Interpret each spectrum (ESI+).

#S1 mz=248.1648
248.1640[1000](C15H22NO2+ (precursor)) 83.0732[277] 138.1280[169](C9H16N+) 203.0819[138] 124.0756[124](C7H10NO+) 139.1123[119](C9H15O+) 82.0653[105](C5H8N+) 120.0806[86](C8H10N+) 125.0597[74](C7H9O2+) 113.0597[68](C6H9O2+) 171.0650[61] 123.0803[59] 99.0439[51](C5H7O2+) 101.0596[51](C5H9O2+) 137.0961[49](C9H13O+) 177.0902[48] 97.0647[48](C6H9O+) 70.0654[47](C4H8N+) 167.1063[46](C10H15O2+) 149.0961[45](C10H13O+) 129.0656[39] 231.0759[36] 111.0444[36](C6H7O2+) 195.1022[35] 71.0495[34](C4H7O+) 129.0909[33](C7H13O2+) 111.0805[32](C7H11O+) 124.0852[32].
Annotation: The ion is C15H22NO2+. Eluted at 146 s.

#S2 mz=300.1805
123.0807[1000] 95.0857[699](C7H11+) 97.0649[631](C6H9O+) 99.0441[611](C5H7O2+) 137.0966[533](C9H13O+) 125.0602[461](C7H9O2+) 165.0908[401](C10H13O2+) 109.0647[366](C7H9O+) 111.0438[364](C6H7O2+) 109.1013[292](C8H13+) 147.0806[255](C10H11O+) 119.0858[247](C9H11+) 179.1067[245](C11H15O2+) 113.0598[243](C6H9O2+) 101.0598[200](C5H9O2+) 121.1015[188](C9H13+) 223.1333[158](C13H19O3+) 265.1449[152](C15H21O4+) 149.0966[144](C10H13O+) 111.0806[134](C7H11O+) 237.1492[132](C14H21O3+) 167.0706[127](C9H11O3+) 207.1014[126](C12H15O3+) 74.0967[124] 115.0761[123](C6H11O2+) 86.0964[113] 81.0701[105](C6H9+) 127.0755[105](C7H11O2+).
Annotation: The ion is C15H26NO5+. Eluted at 234 s.

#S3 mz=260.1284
217.0865[1000](C13H13O3+) 191.1071[471](C12H15O2+) 260.1281[445](C15H18NO3+ (precursor)) 232.1335[286](C14H18NO2+) 203.1075[257](C13H15O2+) 149.0599[250](C9H9O2+) 175.0392[122](C10H7O3+) 189.0912[107](C12H13O2+) 123.0808[99] 109.0652[73](C7H9O+) 113.0598[66](C6H9O2+) 190.0863[65](C11H12NO2+) 137.0963[62](C9H13O+) 97.0648[56](C6H9O+) 218.0892[53] 96.0443[50](C5H6NO+) 183.1018[49](C10H15O3+) 179.1067[42](C11H15O2+) 125.0601[36] 185.8172[35] 180.2009[30].
Annotation: The ion is C15H18NO3+. Eluted at 220 s.

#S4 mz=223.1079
120.0811[1000](C8H10N+) 70.0655[370](C4H8N+) 177.1024[83](C10H13N2O+) 206.1169[71] 205.1335[70] 136.0758[61](C8H10NO+) 223.1072[60](C11H15N2O3+ (precursor)) 127.0866[47](C6H11N2O+) 121.0841[44] 123.0915[43] 113.0713[39] 86.0600[37] 109.0762[36] 178.0854[34] 71.0686[33] 153.1022[31] 192.1004[31] 110.0962[30] 84.0810[28] 110.0599[27] 205.0972[25] 98.0598[24] 125.0712[24] 156.9835[23] 137.0714[23] 155.9748[22] 101.0596[22] 200.9728[21].
Annotation: Likely formula C11H14N2O3 ([M+H]+, ion C11H15N2O3+). Eluted at 39 s.

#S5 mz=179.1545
179.1545[1000](C11H19N2+ (precursor)) 162.1279[391](C11H16N+) 137.0964[66] 134.0967[54](C9H12N+) 151.1229[51](C9H15N2+) 70.0654[32](C4H8N+) 136.1125[31](C9H14N+) 123.0915[27] 161.0961[26] 137.1066[25] 120.0808[23](C8H10N+) 163.1311[23] 82.0653[20](C5H8N+) 105.0337[19] 162.0917[18] 107.0852[17](C8H11+) 133.0653[17] 137.0708[16] 99.0916[16](C5H11N2+) 81.0337[16] 108.0806[15] 124.1116[15] 95.0855[14] 136.0762[14] 84.0808[14] 72.0101[12] 139.1587[12] 65.9773[10].
Annotation: Likely formula C11H18N2 ([M+H]+, ion C11H19N2+). Eluted at 157 s.

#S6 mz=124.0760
124.0760[1000](C7H10NO+ (precursor)) 106.0653[136](C7H8N+) 57.0340[79](C3H5O+) 82.0655[22](C5H8N+) 79.0545[20](C6H7+) 67.0545[14](C5H7+) 76.8951[12].
Annotation: The ion is C7H10NO+. Eluted at 121 s.

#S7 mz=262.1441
96.0445[1000](C5H6NO+) 169.0864[240](C9H13O3+) 125.0601[167](C7H9O2+) 262.1421[159](C15H20NO3+ (precursor)) 220.0970[156](C12H14NO3+) 163.0757[132](C10H11O2+) 203.1070[102](C13H15O2+) 101.0599[98](C5H9O2+) 99.0806[87](C6H11O+) 109.0649[84](C7H9O+) 123.0807[76] 127.0757[74](C7H11O2+) 167.1069[61](C10H15O2+) 113.0601[58](C6H9O2+) 97.0650[54](C6H9O+) 165.0911[49](C10H13O2+) 95.0859[49](C7H11+) 68.0499[43](C4H6N+) 245.0801[38] 97.0478[37] 202.0991[34] 98.0603[33] 166.0986[27] 121.0652[25] 170.0891[25] 103.0525[25] 121.1017[24] 205.1239[24].
Annotation: The ion is C15H20NO3+. Eluted at 213 s.

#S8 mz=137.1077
96.0809[1000](C6H10N+) 122.0966[616] 111.9686[480] 72.0813[462](C4H10N+) 94.0652[395](C6H8N+) 70.0655[370](C4H8N+) 122.0602[349] 97.0762[330](C5H9N2+) 68.0499[327](C4H6N+) 83.0605[325](C4H7N2+) 96.0683[246] 112.0759[245] 111.0921[183](C6H11N2+) 110.0604[180] 67.0545[163](C5H7+) 109.0526[151] 121.0765[147](C7H9N2+) 98.0601[139] 82.0653[134](C5H8N+) 79.0546[124](C6H7+) 97.0646[123] 95.0859[123](C7H11+) 129.9800[113] 124.0998[109] 98.0968[105](C6H12N+) 96.0448[99] 80.0499[98](C5H6N+) 93.0699[97](C7H9+).
Annotation: The ion is C8H13N2+. Eluted at 44 s.

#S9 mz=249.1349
207.0880[1000](C9H11N4O2+) 249.1356[524](C12H17N4O2+ (precursor)) 234.1115[319](C11H14N4O2+•) 206.0803[250](C9H10N4O2+•) 231.1239[167](C12H15N4O+) 207.1131[109](C11H15N2O2+) 164.0716[102](C9H10NO2+) 206.1174[63] 99.0442[53](C5H7O2+) 113.0600[46](C6H9O2+) 231.1484[45] 97.0645[45](C6H9O+) 208.0906[45] 60.0561[41] 161.1077[33] 125.0966[32] 101.0600[32] 121.1017[31] 203.1299[31] 84.0810[29] 167.1076[29] 123.0801[29] 203.0830[27] 189.8197[27] 86.0603[24] 149.0948[24] 70.0654[24] 114.0915[23].
Annotation: Likely formula C12H16N4O2 ([M+H]+, ion C12H17N4O2+). Eluted at 160 s.

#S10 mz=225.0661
225.0662[1000](C13H9N2O2+ (precursor)) 207.0558[625](C13H7N2O+) 208.0601[192] 123.0808[44] 179.0605[43](C12H7N2+) 149.1327[36] 121.1016[25] 180.0668[22] 169.0859[21] 109.0650[20] 149.0965[15] 107.0855[14] 109.1014[13] 191.1068[12] 113.0599[12] 212.0586[12] 111.0445[11] 150.1364[11] 119.0863[10] 184.0630[10] 69.0704[9] 163.1124[9] 123.1174[9] 209.0620[8] 101.9495[7] 81.0701[7] 161.1322[7] 97.0651[6].
Annotation: C13H8N2O2, seen as [M+H]+; assigned to phenazine-1-carboxylic acid, O=C(O)c1cccc2nc3ccccc3nc12. Likely class: Diazanaphthalenes. Eluted at 234 s.
Ranked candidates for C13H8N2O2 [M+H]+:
- phenazine-1-carboxylic acid, O=C(O)c1cccc2nc3ccccc3nc12: 0.92
- not listed: 0.08

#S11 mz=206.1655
109.0763[1000](C6H9N2+) 179.1547[809](C11H19N2+) 123.0920[415] 206.1659[251](C12H20N3+ (precursor)) 110.0966[238](C7H12N+) 70.0656[232](C4H8N+) 189.1023[133] 189.0668[69] 137.1084[65](C8H13N2+) 180.1586[60] 188.0834[49] 136.0768[45] 95.0605[40] 188.1193[33] 120.0815[33] 96.0810[32] 84.0812[32] 177.1034[29] 161.1078[29] 161.0708[28] 147.0926[27] 190.0867[24] 121.0766[23] 162.0925[21] 124.0956[21] 163.1238[21] 175.0866[21] 112.1120[20].
Annotation: The ion is C12H20N3+. Eluted at 38 s.

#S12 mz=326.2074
70.0655[1000](C4H8N+) 183.1496[909](C10H19N2O+) 116.0708[301](C5H10NO2+) 211.1446[184](C11H19N2O2+) 229.1550[96](C11H21N2O3+) 86.0968[84](C5H12N+) 184.1526[73] 86.0603[72](C4H8NO+) 129.1027[49](C6H13N2O+) 169.1332[48](C9H17N2O+) 72.0811[43](C4H10N+) 115.0868[26] 209.0926[22] 68.0500[20] 142.0850[17] 247.9761[16] 137.0435[16] 171.1500[15] 172.1070[15] 86.9556[15] 76.0785[14].
Annotation: Likely formula C16H27N3O4 ([M+H]+, ion C16H28N3O4+). Eluted at 123 s.
Ranked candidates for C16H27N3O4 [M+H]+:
- Pro-Leu-Pro, CC(C)CC(NC(=O)C1CCCN1)C(=O)N1CCCC1C(=O)O: 0.21
- Pro-Ile-Pro, CCC(C)C(NC(=O)C1CCCN1)C(=O)N1CCCC1C(=O)O: 0.18
- not listed: 0.61

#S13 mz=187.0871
187.0871[1000](C11H11N2O+ (precursor)) 118.0654[130](C8H8N+) 91.0543[60](C7H7+) 111.0802[26] 119.0688[18] 125.0965[17] 153.0913[15] 109.0648[10](C7H9O+) 159.0923[9](C10H11N2+) 92.0577[8] 144.0808[7](C10H10N+).
Annotation: Tentative composition C11H11N2O+. Eluted at 196 s.

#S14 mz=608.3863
89.0598[1000](C4H9O2+) 133.0863[493](C6H13O3+) 70.0655[137] 87.0443[132](C4H7O2+) 177.1128[47](C8H17O4+) 86.0967[40] 131.0706[40](C6H11O3+) 86.0604[29] 134.0902[19] 248.9176[19] 129.1020[18] 72.0810[18] 192.1411[17] 151.9934[17] 73.0649[16] 90.0634[15].
Annotation: The ion is C26H58NO14+. Eluted at 171 s.

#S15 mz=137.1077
137.1076[1000](C8H13N2+ (precursor)) 95.0606[78](C5H7N2+) 68.0498[44](C4H6N+) 80.0495[31](C5H6N+) 109.0762[30](C6H9N2+) 81.0448[28](C4H5N2+) 110.0602[27] 96.0809[26](C6H10N+) 94.0288[21] 91.0543[19](C7H7+) 95.0855[17](C7H11+) 82.0650[17](C5H8N+) 79.0546[16](C6H7+) 119.0608[15] 94.0652[13](C6H8N+) 118.0654[13] 81.0701[11](C6H9+) 109.0648[11] 108.0811[10](C7H10N+).
Annotation: The ion is C8H13N2+. Eluted at 70 s.

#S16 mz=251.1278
251.1284[1000](C14H19O4+ (precursor)) 209.1178[646](C12H17O3+) 233.1174[478](C14H17O3+) 121.0652[101](C8H9O+) 205.1224[88](C13H17O2+) 163.0757[81](C10H11O2+) 191.1077[51](C12H15O2+) 210.1216[49] 234.1214[43] 191.0706[36](C11H11O3+) 123.0805[32] 215.1061[32] 159.1172[31](C12H15+) 187.1124[29](C13H15O+) 93.0699[23] 167.1066[23] 163.1121[23] 149.0973[22] 59.0498[19] 125.0603[19] 177.9016[17] 111.0804[17].
Annotation: Likely formula C14H18O4 ([M+H]+, ion C14H19O4+). Eluted at 236 s.

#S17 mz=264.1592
264.1588[1000](C15H22NO3+ (precursor)) 232.1338[491](C14H18NO2+) 169.0863[132](C9H13O3+) 123.0808[100] 204.1390[98](C13H18NO+) 101.0599[88](C5H9O2+) 236.1651[74](C14H22NO2+) 96.0446[72](C5H6NO+) 83.0497[64](C5H7O+) 115.0755[60](C6H11O2+) 183.1009[60] 109.0648[54](C7H9O+) 111.0812[53](C7H11O+) 214.1225[49](C14H16NO+) 207.1362[48] 103.0390[48](C4H7O3+) 247.1342[45](C15H19O3+) 225.0636[42] 171.1876[37].
Annotation: The ion is C15H22NO3+. Eluted at 240 s.

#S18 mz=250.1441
250.1445[1000](C14H20NO3+ (precursor)) 191.0708[322](C11H11O3+) 233.1164[212] 173.0598[72](C11H9O2+) 115.0754[67](C6H11O2+) 221.1173[66](C13H17O3+) 123.0805[62] 169.0855[58](C9H13O3+) 204.1395[56](C13H18NO+) 159.0682[55](C10H9NO+•) 175.1129[51](C12H15O+) 232.1318[47] 70.0654[45](C4H8N+) 83.0496[44](C5H7O+) 97.0645[43](C6H9O+) 179.0701[42](C10H11O3+) 145.1024[41](C11H13+) 125.0599[40](C7H9O2+) 147.1168[40](C11H15+) 71.0495[39](C4H7O+) 84.0809[36](C5H10N+) 93.0695[35](C7H9+) 59.0496[34](C3H7O+) 101.0593[34](C5H9O2+) 72.0815[33](C4H10N+) 183.8715[32] 167.1053[30] 129.1023[30].
Annotation: The ion is C14H20NO3+. Eluted at 178 s.

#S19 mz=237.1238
120.0811[1000](C8H10N+) 70.0655[249](C4H8N+) 237.1218[141](C12H17N2O3+ (precursor)) 125.1076[57](C7H13N2+) 193.0979[52](C10H13N2O2+) 121.0846[48] 97.0645[44](C6H9O+) 127.0868[43](C6H11N2O+) 84.0810[39] 168.1134[37] 219.1140[37] 86.0601[36] 177.1031[32] 167.0821[31] 68.0498[27] 191.1182[27] 108.0443[27] 165.1023[27] 179.1177[26] 141.1024[25] 179.0824[24] 135.0918[24] 151.0855[24] 115.0870[22] 135.0565[21] 162.0924[20] 197.0683[20] 125.0729[20].
Annotation: Likely formula C12H16N2O3 ([M+H]+, ion C12H17N2O3+). Eluted at 38 s.

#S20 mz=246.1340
109.0651[1000](C7H9O+) 169.0862[978](C9H13O3+) 86.0966[433] 123.0807[255] 101.0599[228](C5H9O2+) 147.1172[195] 211.1333[146] 151.1124[141](C10H15O+) 193.1233[135] 81.0701[96](C6H9+) 127.0758[73](C7H11O2+) 170.0896[68] 113.0597[67](C6H9O2+) 111.0441[67](C6H7O2+) 135.0808[66](C9H11O+) 141.0916[61](C8H13O2+) 165.1274[56] 151.0760[54](C9H11O2+) 123.1172[51](C9H15+) 124.0854[46] 187.0968[44](C9H15O4+) 175.1129[38] 107.0858[38] 59.0496[35] 121.1017[34] 109.1015[31] 183.1400[29] 149.0969[28].
Annotation: The ion is C11H20NO5+. Eluted at 173 s.

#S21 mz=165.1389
165.1389[1000](C10H17N2+ (precursor)) 148.1124[274](C10H14N+) 147.0554[38] 70.0655[35](C4H8N+) 108.0811[31](C7H10N+) 148.0756[28] 138.0923[23] 122.0968[22](C8H12N+) 105.0338[20] 142.9675[19] 120.0814[19](C8H10N+) 134.0965[19](C9H12N+) 137.1081[16](C8H13N2+) 123.0804[15] 147.0920[14] 130.0649[11].
Annotation: The ion is C10H17N2+. Eluted at 70 s.

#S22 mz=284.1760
109.0762[1000](C6H9N2+) 257.1649[848](C16H21N2O+) 188.1074[498](C12H14NO+) 89.0598[304] 70.0655[260](C4H8N+) 189.1151[188](C12H15NO+•) 133.0863[83] 258.1688[74] 284.1770[65](C17H22N3O+ (precursor)) 72.0812[43](C4H10N+) 163.0755[40] 86.0965[39] 151.1886[35] 107.9222[31] 80.0430[26].
Annotation: The ion is C17H22N3O+. Eluted at 114 s.

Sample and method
Sample origin: Homo sapiens
Instrument: Q Exactive
Preparation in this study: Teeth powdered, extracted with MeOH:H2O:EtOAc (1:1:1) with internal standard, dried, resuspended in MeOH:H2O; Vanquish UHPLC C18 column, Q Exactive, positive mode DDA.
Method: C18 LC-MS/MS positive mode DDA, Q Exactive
Treatment: peroxymonosulfate bleaching
Material: tooth crown (enamel and dentin)
Project: phase 3 300 human teeth samples
